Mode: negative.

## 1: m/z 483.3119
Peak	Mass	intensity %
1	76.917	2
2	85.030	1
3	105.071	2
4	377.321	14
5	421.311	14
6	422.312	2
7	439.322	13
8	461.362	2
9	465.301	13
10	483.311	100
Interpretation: The ion is C30H43O5-. Class: Prenol lipids. CE 27.5.
Fragment ions: 85.030: C4H5O2- | 105.071: C8H9- | 377.321: C28H41- | 421.311: C29H41O2- (loss of CH2O3) | 439.322: C29H43O3- (loss of CO2) | 465.301: C30H41O4- (loss of H2O) | 483.311: C30H43O5- precursor

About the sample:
Source given for the study: Schisandra chinensis
MS platform: Q Exactive
Project: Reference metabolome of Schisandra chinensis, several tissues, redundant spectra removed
